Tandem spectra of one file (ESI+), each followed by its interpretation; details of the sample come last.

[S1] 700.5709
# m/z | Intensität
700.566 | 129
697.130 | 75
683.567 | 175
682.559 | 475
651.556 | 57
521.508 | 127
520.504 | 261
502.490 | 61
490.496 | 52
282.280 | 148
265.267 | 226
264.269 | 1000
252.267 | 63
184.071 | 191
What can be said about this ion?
HexCer 18:1;O2/16:0, C40H77NO8, [M+H]+; hexosylceramide by its class-specific fragments. RT = 10.8 min.
Peak assignments: 700.566 precursor | 682.559 C40H76NO7+ (loss of H2O) | 520.504 C34H66NO2+ | 490.496 C33H64NO+ | 282.280 C18H36NO+ | 264.269 C18H34N+ | 252.267 C17H34N+

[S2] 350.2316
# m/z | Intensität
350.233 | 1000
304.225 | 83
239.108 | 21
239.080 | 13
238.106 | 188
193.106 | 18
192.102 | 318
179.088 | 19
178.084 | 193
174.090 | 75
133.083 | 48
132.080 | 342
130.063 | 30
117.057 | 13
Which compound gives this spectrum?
C20H32NO4+; most likely C20H31NO4 as [M+H]+. No structure assigned. RT = 3.1 min.
Peak assignments: 350.233 precursor | 304.225 C19H30NO2+ (loss of CH2O2) | 238.106 C12H16NO4+ | 192.102 C11H14NO2+ | 178.084 C10H12NO2+ | 174.090 C11H12NO+ | 132.080 C9H10N+
Ranked candidates for C20H31NO4 [M+H]+: CCCCC(CC)COC(=O)CCNC(Cc1ccccc1)C(=O)O (in silico), p=0.16 | not listed, p=0.84

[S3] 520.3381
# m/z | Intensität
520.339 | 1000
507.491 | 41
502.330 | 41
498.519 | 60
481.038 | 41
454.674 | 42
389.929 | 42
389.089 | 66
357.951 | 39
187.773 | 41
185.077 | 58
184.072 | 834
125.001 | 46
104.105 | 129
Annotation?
[M+H]+ of LPC 18:2, C26H50NO7P (rule-based lipid annotation). RT = 4.2 min.
Peak assignments: 520.339 precursor | 502.330 C26H49NO6P+ (loss of H2O) | 184.072 C5H15NO4P+

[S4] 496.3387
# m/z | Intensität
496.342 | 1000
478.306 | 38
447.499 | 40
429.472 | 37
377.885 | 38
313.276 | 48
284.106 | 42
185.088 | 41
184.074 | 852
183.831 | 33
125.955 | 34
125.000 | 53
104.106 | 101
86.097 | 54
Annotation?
[M+H]+ of LPC 16:0, C24H50NO7P (rule-based lipid annotation). RT = 4.4 min.
Peak assignments: 496.342 precursor | 125.000 C2H6O4P+ | 104.106 C5H14NO+ | 86.097 C5H12N+

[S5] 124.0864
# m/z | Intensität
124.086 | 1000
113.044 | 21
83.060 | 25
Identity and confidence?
Ion formula C6H10N3+; adduct and structure open. Possibly formed in the source. RT = 10.1 min.
Peak assignments: 124.086 precursor | 83.060 C4H7N2+ (loss of C2H3N)

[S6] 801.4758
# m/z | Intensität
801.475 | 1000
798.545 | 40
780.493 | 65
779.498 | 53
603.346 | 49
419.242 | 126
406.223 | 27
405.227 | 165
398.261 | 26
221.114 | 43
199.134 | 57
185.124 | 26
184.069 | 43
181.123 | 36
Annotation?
C43H70NaO12+; most likely C43H70O12 as [M+Na]+. No structure assigned. RT = 9.9 min.
Peak assignments: 801.475 precursor | 603.346 C32H52NaO9+ | 405.227 C23H33O6+ | 221.114 C11H18NaO3+ | 181.123 C11H17O2+
Ranked candidates for C43H70O12 [M+Na]+: Trinactin, CCC1CC2CCC(O2)C(C)C(=O)OC(CC)CC2CCC(O2)C(C)C(=O)OC(CC)CC2CCC(O2)C(C)C(=O)OC(C)CC2CCC(O2)C(C)C(=O)O1, p=0.30 | CCC1CC2CCC(O2)C(C)C(=O)OC(C)CC2CCC(O2)C(C)C(=O)OC(C(C)C)CC2CCC(O2)C(C)C(=O)OC(C)CC2CCC(O2)C(C)C(=O)O1, p=0.23 | not listed, p=0.47

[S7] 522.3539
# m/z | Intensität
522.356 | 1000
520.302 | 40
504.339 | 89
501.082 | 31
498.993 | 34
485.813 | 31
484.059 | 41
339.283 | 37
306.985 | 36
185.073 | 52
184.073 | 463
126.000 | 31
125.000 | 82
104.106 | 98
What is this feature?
Level 3: LPC 18:1 | C26H52NO7P | [M+H]+. RT = 4.7 min.
Peak assignments: 522.356 precursor | 184.073 C5H15NO4P+ | 125.000 C2H6O4P+ | 104.106 C5H14NO+

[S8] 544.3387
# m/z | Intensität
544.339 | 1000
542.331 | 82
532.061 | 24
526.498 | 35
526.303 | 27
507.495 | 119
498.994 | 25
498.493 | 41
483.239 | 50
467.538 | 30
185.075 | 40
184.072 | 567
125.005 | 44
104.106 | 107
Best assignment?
[M+H]+ of LPC 20:4, C28H50NO7P (rule-based lipid annotation). The chain is known only by its carbons and double bonds. RT = 4.2 min.
Peak assignments: 544.339 precursor | 184.072 C5H15NO4P+ | 104.106 C5H14NO+

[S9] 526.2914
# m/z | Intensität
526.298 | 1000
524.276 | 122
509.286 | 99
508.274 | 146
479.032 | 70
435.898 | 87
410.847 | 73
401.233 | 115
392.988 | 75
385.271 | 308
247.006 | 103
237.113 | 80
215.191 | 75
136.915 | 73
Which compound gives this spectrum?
[M+H]+ of LPE 22:6, C27H44NO7P (rule-based lipid annotation). Double-bond position and branching are not determined. RT = 4.1 min.
Peak assignments: 509.286 C27H44NO6P+•

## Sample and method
Organism: Mus musculus
Instrument: Bruker impact HD (Q-TOF)
Study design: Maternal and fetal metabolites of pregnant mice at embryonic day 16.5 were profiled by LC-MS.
Time: embryonic day 16.5
Data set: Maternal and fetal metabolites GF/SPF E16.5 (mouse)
